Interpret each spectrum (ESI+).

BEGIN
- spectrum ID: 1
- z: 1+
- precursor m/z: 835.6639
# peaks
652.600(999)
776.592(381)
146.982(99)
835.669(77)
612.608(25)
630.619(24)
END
[M+Na]+ of SM 42:2;O2, C47H93N2O6P. RT = 23.3 min.
Peak formulas, by exact mass: m/z 835.669 C47H93N2NaO6P+ precursor | m/z 776.592 C44H84NNaO6P+ (loss of C3H9N) | m/z 146.982 C2H5NaO4P+

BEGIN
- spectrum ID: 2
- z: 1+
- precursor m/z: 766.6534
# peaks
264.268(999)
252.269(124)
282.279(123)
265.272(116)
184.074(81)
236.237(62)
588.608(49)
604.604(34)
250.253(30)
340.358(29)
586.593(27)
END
Ion C46H88NO7+, likely [M+H-H2O]+ of C46H89NO8; structure open. RT = 23.3 min.
Peak formulas, by exact mass: m/z 588.608 C40H78NO+ | m/z 282.279 C18H36NO+ | m/z 264.268 C18H34N+ | m/z 252.269 C17H34N+ | m/z 236.237 C16H30N+

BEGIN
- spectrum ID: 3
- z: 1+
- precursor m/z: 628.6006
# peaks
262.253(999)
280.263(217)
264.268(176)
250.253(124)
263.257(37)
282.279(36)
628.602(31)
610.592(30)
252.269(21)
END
Composition C42H78NO2+; not identified further. RT = 23.4 min.
Peak formulas, by exact mass: m/z 628.602 C42H78NO2+ precursor | m/z 280.263 C18H34NO+ | m/z 264.268 C18H34N+ | m/z 262.253 C18H32N+ | m/z 250.253 C17H32N+

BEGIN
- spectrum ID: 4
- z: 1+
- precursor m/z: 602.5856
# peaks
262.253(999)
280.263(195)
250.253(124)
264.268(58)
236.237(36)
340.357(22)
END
Composition C40H76NO2+; not identified further. Likely class: Fatty Acyls. RT = 23.5 min.
Peak formulas, by exact mass: m/z 280.263 C18H34NO+ | m/z 264.268 C18H34N+ | m/z 262.253 C18H32N+ | m/z 250.253 C17H32N+

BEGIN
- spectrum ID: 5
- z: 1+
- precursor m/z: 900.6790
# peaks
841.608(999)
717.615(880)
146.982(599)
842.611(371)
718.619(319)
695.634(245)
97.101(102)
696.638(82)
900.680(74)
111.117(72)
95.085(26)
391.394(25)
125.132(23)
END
Ion C52H96NNaO7P+, likely [M+Na]+ of C52H96NO7P; structure open. Likely class: Glycerophospholipids. RT = 23.7 min.
Peak formulas, by exact mass: m/z 900.680 C52H96NNaO7P+ precursor | m/z 841.608 C49H87NaO7P+ (loss of C3H9N) | m/z 695.634 C47H83O3+ | m/z 146.982 C2H5NaO4P+ | m/z 111.117 C8H15+ | m/z 97.101 C7H13+

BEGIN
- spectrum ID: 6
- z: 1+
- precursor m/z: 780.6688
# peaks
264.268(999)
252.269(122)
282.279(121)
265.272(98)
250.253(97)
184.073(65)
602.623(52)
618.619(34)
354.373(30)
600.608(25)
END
Ion C47H90NO7+, likely [M+H-H2O]+ of C47H91NO8; structure open. Likely class: Sphingolipids. RT = 23.8 min.
Peak formulas, by exact mass: m/z 602.623 C41H80NO+ | m/z 282.279 C18H36NO+ | m/z 264.268 C18H34N+ | m/z 252.269 C17H34N+ | m/z 250.253 C17H32N+

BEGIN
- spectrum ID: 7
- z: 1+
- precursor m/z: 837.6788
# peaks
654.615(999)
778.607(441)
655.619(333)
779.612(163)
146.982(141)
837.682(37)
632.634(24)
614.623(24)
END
Ion C47H95N2NaO6P+, likely [M+Na]+ of C47H95N2O6P; structure open. Likely class: Sphingolipids. RT = 24.0 min.
Peak formulas, by exact mass: m/z 837.682 C47H95N2NaO6P+ precursor | m/z 778.607 C44H86NNaO6P+ (loss of C3H9N) | m/z 146.982 C2H5NaO4P+

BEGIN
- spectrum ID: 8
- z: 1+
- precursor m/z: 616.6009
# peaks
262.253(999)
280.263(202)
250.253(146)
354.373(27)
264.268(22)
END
Composition C41H78NO2+; not identified further. Likely class: Fatty Acyls. RT = 24.0 min.
Peak formulas, by exact mass: m/z 280.263 C18H34NO+ | m/z 262.253 C18H32N+ | m/z 250.253 C17H32N+

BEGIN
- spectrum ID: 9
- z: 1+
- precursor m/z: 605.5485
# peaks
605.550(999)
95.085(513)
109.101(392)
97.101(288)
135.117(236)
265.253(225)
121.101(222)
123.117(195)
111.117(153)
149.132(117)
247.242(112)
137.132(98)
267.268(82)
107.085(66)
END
Ion C39H73O4+, likely [M+H-H2O]+ of C39H74O5; structure open. Likely class: Glycerolipids. RT = 24.1 min.
Peak formulas, by exact mass: m/z 605.550 C39H73O4+ precursor | m/z 267.268 C18H35O+ | m/z 265.253 C18H33O+ | m/z 247.242 C18H31+ | m/z 149.132 C11H17+ | m/z 137.132 C10H17+ | m/z 135.117 C10H15+ | m/z 123.117 C9H15+ | m/z 121.101 C9H13+ | m/z 111.117 C8H15+ | m/z 109.101 C8H13+ | m/z 107.085 C8H11+ | m/z 97.101 C7H13+ | m/z 95.085 C7H11+

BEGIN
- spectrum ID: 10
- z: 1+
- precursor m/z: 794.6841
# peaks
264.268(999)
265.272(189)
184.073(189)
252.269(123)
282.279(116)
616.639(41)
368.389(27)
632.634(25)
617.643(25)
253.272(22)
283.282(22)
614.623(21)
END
Ion C48H92NO7+, likely [M+H-H2O]+ of C48H93NO8; structure open. Likely class: Sphingolipids. RT = 24.2 min.
Peak formulas, by exact mass: m/z 616.639 C42H82NO+ | m/z 282.279 C18H36NO+ | m/z 264.268 C18H34N+ | m/z 252.269 C17H34N+ | m/z 184.073 C9H12O4+•

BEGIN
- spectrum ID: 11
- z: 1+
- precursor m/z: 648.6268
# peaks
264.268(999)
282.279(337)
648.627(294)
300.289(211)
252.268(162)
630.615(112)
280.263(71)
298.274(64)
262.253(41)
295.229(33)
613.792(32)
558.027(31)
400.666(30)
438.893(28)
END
ceramide; Cer 18:1;O2/24:1; C42H81NO3; [M+H]+. Double-bond positions are not determined. RT = 24.3 min.
Peak formulas, by exact mass: m/z 648.627 C42H82NO3+ precursor | m/z 630.615 C42H80NO2+ (loss of H2O) | m/z 300.289 C18H38NO2+ | m/z 298.274 C18H36NO2+ | m/z 282.279 C18H36NO+ | m/z 280.263 C18H34NO+ | m/z 264.268 C18H34N+ | m/z 262.253 C18H32N+ | m/z 252.268 C17H34N+

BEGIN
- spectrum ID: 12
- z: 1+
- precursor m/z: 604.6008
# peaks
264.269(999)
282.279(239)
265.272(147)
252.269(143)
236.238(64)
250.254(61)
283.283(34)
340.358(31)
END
Fragments are those of a ceramide. Mass fits Cer 18:1;O2/22:0, C40H79NO3, as [M+H-H2O]+. RT = 24.3 min.
Peak formulas, by exact mass: m/z 282.279 C18H36NO+ | m/z 264.269 C18H34N+ | m/z 252.269 C17H34N+ | m/z 250.254 C17H32N+ | m/z 236.238 C16H30N+

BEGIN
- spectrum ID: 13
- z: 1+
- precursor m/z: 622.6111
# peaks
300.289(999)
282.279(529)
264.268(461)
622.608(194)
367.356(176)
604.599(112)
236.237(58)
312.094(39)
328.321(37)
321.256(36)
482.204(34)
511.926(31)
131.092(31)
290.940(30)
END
Fragments are those of a ceramide. Mass fits Cer 18:1;O2/22:0, C40H79NO3, as [M+H]+. RT = 24.3 min.
Peak formulas, by exact mass: m/z 622.608 C40H80NO3+ precursor | m/z 367.356 C24H47O2+ | m/z 300.289 C18H38NO2+ | m/z 282.279 C18H36NO+ | m/z 264.268 C18H34N+ | m/z 236.237 C16H30N+

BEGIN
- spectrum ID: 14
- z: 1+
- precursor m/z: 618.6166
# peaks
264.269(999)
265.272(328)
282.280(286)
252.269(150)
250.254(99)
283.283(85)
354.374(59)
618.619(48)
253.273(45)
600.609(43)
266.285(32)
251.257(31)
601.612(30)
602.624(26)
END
Composition C41H80NO2+; not identified further. Likely class: Sphingolipids. RT = 24.7 min.
Peak formulas, by exact mass: m/z 618.619 C41H80NO2+ precursor | m/z 600.609 C41H78NO+ (loss of H2O) | m/z 354.374 C23H48NO+ | m/z 282.280 C18H36NO+ | m/z 264.269 C18H34N+ | m/z 252.269 C17H34N+ | m/z 250.254 C17H32N+

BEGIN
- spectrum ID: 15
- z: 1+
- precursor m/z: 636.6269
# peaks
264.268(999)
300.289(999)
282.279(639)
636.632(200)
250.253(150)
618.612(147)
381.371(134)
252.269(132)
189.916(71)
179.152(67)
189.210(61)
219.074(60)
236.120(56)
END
Lipid: Cer 18:1;O2/23:0 (C41H81NO3, [M+H]+). Double-bond positions are not determined. RT = 24.7 min.
Peak formulas, by exact mass: m/z 636.632 C41H82NO3+ precursor | m/z 381.371 C25H49O2+ | m/z 300.289 C18H38NO2+ | m/z 282.279 C18H36NO+ | m/z 264.268 C18H34N+ | m/z 252.269 C17H34N+ | m/z 250.253 C17H32N+

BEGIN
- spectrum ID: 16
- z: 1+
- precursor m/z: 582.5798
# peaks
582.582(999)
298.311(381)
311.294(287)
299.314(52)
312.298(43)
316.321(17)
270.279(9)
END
Composition C37H76NO3+; not identified further. RT = 24.8 min.
Peak formulas, by exact mass: m/z 582.582 C37H76NO3+ precursor | m/z 316.321 C19H42NO2+ | m/z 311.294 C20H39O2+ | m/z 298.311 C19H40NO+

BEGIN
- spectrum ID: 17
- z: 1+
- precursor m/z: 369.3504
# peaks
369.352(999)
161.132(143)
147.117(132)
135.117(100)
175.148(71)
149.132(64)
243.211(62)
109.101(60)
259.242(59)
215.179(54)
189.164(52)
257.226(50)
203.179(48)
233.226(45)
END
Composition C27H45+; not identified further. Likely class: Steroids and steroid derivatives. RT = 25.1 min.
Peak formulas, by exact mass: m/z 369.352 C27H45+ precursor | m/z 259.242 C19H31+ | m/z 257.226 C19H29+ | m/z 243.211 C18H27+ | m/z 233.226 C17H29+ | m/z 215.179 C16H23+ | m/z 203.179 C15H23+ | m/z 189.164 C14H21+ | m/z 175.148 C13H19+ | m/z 161.132 C12H17+ | m/z 149.132 C11H17+ | m/z 147.117 C11H15+ | m/z 135.117 C10H15+ | m/z 109.101 C8H13+

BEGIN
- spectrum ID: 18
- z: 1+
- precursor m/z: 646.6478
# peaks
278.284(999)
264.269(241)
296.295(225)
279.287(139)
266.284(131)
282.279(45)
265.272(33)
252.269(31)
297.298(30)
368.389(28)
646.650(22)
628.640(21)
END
Composition C43H84NO2+; not identified further. Likely class: Sphingolipids. RT = 25.3 min.
Peak formulas, by exact mass: m/z 646.650 C43H84NO2+ precursor | m/z 296.295 C19H38NO+ | m/z 282.279 C18H36NO+ | m/z 278.284 C19H36N+ | m/z 266.284 C18H36N+ | m/z 264.269 C18H34N+

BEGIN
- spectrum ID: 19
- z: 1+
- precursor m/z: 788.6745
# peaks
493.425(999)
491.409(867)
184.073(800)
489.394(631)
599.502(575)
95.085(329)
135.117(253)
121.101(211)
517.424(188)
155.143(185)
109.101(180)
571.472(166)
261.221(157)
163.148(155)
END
triacylglycerol; TG 46:4; C49H86O6; [M+NH4]+. RT = 25.5 min.
Peak formulas, by exact mass: m/z 599.502 C39H67O4+ | m/z 571.472 C37H63O4+ | m/z 517.424 C33H57O4+ | m/z 493.425 C31H57O4+ | m/z 491.409 C31H55O4+ | m/z 489.394 C31H53O4+ | m/z 261.221 C18H29O+ | m/z 163.148 C12H19+ | m/z 155.143 C10H19O+ | m/z 135.117 C10H15+ | m/z 121.101 C9H13+ | m/z 109.101 C8H13+ | m/z 95.085 C7H11+

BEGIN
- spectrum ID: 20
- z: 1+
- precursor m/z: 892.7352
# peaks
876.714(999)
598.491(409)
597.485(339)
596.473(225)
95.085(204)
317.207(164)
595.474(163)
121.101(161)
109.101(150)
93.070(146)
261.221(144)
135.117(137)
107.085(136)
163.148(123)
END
triacylglycerol; TG 54:8; C57H94O6; [M+NH4]+. RT = 25.9 min.
Peak formulas, by exact mass: m/z 597.485 C39H65O4+ | m/z 595.474 C39H63O4+ | m/z 261.221 C18H29O+ | m/z 163.148 C12H19+ | m/z 135.117 C10H15+ | m/z 121.101 C9H13+ | m/z 109.101 C8H13+ | m/z 107.085 C8H11+ | m/z 95.085 C7H11+ | m/z 93.070 C7H9+

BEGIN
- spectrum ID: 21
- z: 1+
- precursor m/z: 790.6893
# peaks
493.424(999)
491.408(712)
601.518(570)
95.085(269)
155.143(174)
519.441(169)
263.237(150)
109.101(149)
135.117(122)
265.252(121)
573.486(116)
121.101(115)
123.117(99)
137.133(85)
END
Level 3: TG 46:3 | C49H88O6 | [M+NH4]+. RT = 25.9 min.
Peak formulas, by exact mass: m/z 601.518 C39H69O4+ | m/z 573.486 C37H65O4+ | m/z 519.441 C33H59O4+ | m/z 493.424 C31H57O4+ | m/z 491.408 C31H55O4+ | m/z 265.252 C18H33O+ | m/z 263.237 C18H31O+ | m/z 155.143 C10H19O+ | m/z 137.133 C10H17+ | m/z 135.117 C10H15+ | m/z 123.117 C9H15+ | m/z 121.101 C9H13+ | m/z 109.101 C8H13+ | m/z 95.085 C7H11+

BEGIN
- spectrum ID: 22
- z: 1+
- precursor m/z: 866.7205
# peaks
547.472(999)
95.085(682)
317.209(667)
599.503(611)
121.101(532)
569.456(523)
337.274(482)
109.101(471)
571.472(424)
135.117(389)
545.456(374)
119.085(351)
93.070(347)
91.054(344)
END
Level 3: TG 52:7 | C55H92O6 | [M+NH4]+. Sum composition; the individual chains are not resolved. RT = 26.0 min.
Peak formulas, by exact mass: m/z 599.503 C39H67O4+ | m/z 571.472 C37H63O4+ | m/z 569.456 C37H61O4+ | m/z 547.472 C35H63O4+ | m/z 545.456 C35H61O4+ | m/z 337.274 C21H37O3+ | m/z 135.117 C10H15+ | m/z 121.101 C9H13+ | m/z 119.085 C9H11+ | m/z 109.101 C8H13+ | m/z 95.085 C7H11+ | m/z 93.070 C7H9+ | m/z 91.054 C7H7+

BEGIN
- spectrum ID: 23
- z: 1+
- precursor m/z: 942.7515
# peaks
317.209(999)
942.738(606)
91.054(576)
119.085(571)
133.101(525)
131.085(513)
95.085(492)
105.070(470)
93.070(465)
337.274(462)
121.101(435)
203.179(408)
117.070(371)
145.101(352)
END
Lipid: TG 58:11 (C61H96O6, [M+NH4]+). RT = 26.0 min.
Peak formulas, by exact mass: m/z 337.274 C21H37O3+ | m/z 203.179 C15H23+ | m/z 145.101 C11H13+ | m/z 133.101 C10H13+ | m/z 131.085 C10H11+ | m/z 121.101 C9H13+ | m/z 119.085 C9H11+ | m/z 117.070 C9H9+ | m/z 105.070 C8H9+ | m/z 95.085 C7H11+ | m/z 93.070 C7H9+ | m/z 91.054 C7H7+

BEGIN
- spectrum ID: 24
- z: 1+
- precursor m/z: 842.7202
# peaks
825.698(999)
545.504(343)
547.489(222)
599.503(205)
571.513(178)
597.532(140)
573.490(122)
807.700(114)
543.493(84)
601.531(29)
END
Ion formula probably C53H96NO6+. RT = 26.1 min.
Peak formulas, by exact mass: m/z 825.698 C53H93O6+ (loss of NH3) | m/z 599.503 C39H67O4+

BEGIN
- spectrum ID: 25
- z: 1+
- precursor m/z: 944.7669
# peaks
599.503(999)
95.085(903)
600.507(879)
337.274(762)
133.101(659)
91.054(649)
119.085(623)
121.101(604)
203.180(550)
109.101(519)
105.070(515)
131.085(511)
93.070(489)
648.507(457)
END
[M+NH4]+ of TG 58:10, C61H98O6 (rule-based lipid annotation). RT = 26.3 min.
Peak formulas, by exact mass: m/z 599.503 C39H67O4+ | m/z 337.274 C21H37O3+ | m/z 203.180 C15H23+ | m/z 133.101 C10H13+ | m/z 131.085 C10H11+ | m/z 121.101 C9H13+ | m/z 119.085 C9H11+ | m/z 109.101 C8H13+ | m/z 105.070 C8H9+ | m/z 95.085 C7H11+ | m/z 93.070 C7H9+ | m/z 91.054 C7H7+

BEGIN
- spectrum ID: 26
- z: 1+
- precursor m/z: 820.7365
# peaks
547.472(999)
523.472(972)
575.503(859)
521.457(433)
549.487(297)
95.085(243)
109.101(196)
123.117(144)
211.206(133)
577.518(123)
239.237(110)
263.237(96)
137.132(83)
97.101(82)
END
Lipid: TG 48:2 (C51H94O6, [M+NH4]+). Only the total of carbons and double bonds is known. RT = 27.1 min.
Peak formulas, by exact mass: m/z 577.518 C37H69O4+ | m/z 575.503 C37H67O4+ | m/z 549.487 C35H65O4+ | m/z 547.472 C35H63O4+ | m/z 523.472 C33H63O4+ | m/z 521.457 C33H61O4+ | m/z 263.237 C18H31O+ | m/z 239.237 C16H31O+ | m/z 211.206 C14H27O+ | m/z 137.132 C10H17+ | m/z 123.117 C9H15+ | m/z 109.101 C8H13+ | m/z 97.101 C7H13+ | m/z 95.085 C7H11+

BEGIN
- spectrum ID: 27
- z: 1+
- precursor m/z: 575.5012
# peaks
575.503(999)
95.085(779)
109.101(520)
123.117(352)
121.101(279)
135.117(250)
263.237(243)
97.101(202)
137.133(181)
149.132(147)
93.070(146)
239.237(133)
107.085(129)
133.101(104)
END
Composition C37H67O4+; not identified further. Likely class: Glycerolipids. RT = 27.1 min.
Peak formulas, by exact mass: m/z 575.503 C37H67O4+ precursor | m/z 263.237 C18H31O+ | m/z 239.237 C16H31O+ | m/z 149.132 C11H17+ | m/z 137.133 C10H17+ | m/z 135.117 C10H15+ | m/z 133.101 C10H13+ | m/z 123.117 C9H15+ | m/z 121.101 C9H13+ | m/z 109.101 C8H13+ | m/z 107.085 C8H11+ | m/z 97.101 C7H13+ | m/z 95.085 C7H11+ | m/z 93.070 C7H9+

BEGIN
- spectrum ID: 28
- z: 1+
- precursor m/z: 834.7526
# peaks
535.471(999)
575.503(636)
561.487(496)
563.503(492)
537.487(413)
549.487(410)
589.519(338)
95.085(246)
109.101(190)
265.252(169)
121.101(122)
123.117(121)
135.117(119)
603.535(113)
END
Lipid: TG 49:2 (C52H96O6, [M+NH4]+). Only the total of carbons and double bonds is known. RT = 27.3 min.
Peak formulas, by exact mass: m/z 603.535 C39H71O4+ | m/z 589.519 C38H69O4+ | m/z 575.503 C37H67O4+ | m/z 563.503 C36H67O4+ | m/z 561.487 C36H65O4+ | m/z 549.487 C35H65O4+ | m/z 537.487 C34H65O4+ | m/z 535.471 C34H63O4+ | m/z 265.252 C18H33O+ | m/z 135.117 C10H15+ | m/z 123.117 C9H15+ | m/z 121.101 C9H13+ | m/z 109.101 C8H13+ | m/z 95.085 C7H11+

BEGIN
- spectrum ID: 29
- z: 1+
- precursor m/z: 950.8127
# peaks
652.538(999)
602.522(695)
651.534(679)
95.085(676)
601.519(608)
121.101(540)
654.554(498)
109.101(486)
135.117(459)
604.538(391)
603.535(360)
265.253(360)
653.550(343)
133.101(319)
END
Lipid: TG 58:7 (C61H104O6, [M+NH4]+). RT = 27.4 min.
Peak formulas, by exact mass: m/z 653.550 C43H73O4+ | m/z 651.534 C43H71O4+ | m/z 603.535 C39H71O4+ | m/z 601.519 C39H69O4+ | m/z 265.253 C18H33O+ | m/z 135.117 C10H15+ | m/z 133.101 C10H13+ | m/z 121.101 C9H13+ | m/z 109.101 C8H13+ | m/z 95.085 C7H11+

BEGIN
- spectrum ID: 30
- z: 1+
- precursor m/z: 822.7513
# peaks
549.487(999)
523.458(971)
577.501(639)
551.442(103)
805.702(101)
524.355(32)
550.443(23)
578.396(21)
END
Composition C51H100NO6+; not identified further. Likely class: Glycerolipids. RT = 27.5 min.
Peak formulas, by exact mass: m/z 549.487 C35H65O4+

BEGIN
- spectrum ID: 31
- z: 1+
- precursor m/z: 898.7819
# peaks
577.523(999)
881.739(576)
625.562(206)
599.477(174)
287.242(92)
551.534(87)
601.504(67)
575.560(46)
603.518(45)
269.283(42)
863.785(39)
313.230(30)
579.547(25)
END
Composition C57H104NO6+; not identified further. Likely class: Glycerolipids. RT = 27.5 min.
Peak formulas, by exact mass: m/z 577.523 C40H67NO+• | m/z 269.283 C18H37O+

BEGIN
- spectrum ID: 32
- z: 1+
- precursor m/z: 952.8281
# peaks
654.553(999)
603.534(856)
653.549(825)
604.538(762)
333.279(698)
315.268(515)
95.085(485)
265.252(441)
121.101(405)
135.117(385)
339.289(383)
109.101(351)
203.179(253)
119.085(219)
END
Level 3: TG 58:6 | C61H106O6 | [M+NH4]+. RT = 27.8 min.
Peak formulas, by exact mass: m/z 653.549 C43H73O4+ | m/z 603.534 C39H71O4+ | m/z 339.289 C21H39O3+ | m/z 333.279 C22H37O2+ | m/z 315.268 C22H35O+ | m/z 265.252 C18H33O+ | m/z 203.179 C15H23+ | m/z 135.117 C10H15+ | m/z 121.101 C9H13+ | m/z 119.085 C9H11+ | m/z 109.101 C8H13+ | m/z 95.085 C7H11+

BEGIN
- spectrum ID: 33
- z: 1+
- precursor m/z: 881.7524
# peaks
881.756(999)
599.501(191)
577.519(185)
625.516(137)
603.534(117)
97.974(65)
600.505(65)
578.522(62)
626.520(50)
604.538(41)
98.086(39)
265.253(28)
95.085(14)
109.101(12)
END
Ion C55H102NaO6+, likely [M+Na]+ of C55H102O6; structure open. Likely class: Glycerolipids. RT = 28.1 min.
Peak formulas, by exact mass: m/z 881.756 C55H102NaO6+ precursor | m/z 625.516 C39H70NaO4+ | m/z 603.534 C39H71O4+ | m/z 577.519 C37H69O4+ | m/z 265.253 C18H33O+ | m/z 109.101 C8H13+ | m/z 95.085 C7H11+

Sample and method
Source: Homo sapiens
Preparation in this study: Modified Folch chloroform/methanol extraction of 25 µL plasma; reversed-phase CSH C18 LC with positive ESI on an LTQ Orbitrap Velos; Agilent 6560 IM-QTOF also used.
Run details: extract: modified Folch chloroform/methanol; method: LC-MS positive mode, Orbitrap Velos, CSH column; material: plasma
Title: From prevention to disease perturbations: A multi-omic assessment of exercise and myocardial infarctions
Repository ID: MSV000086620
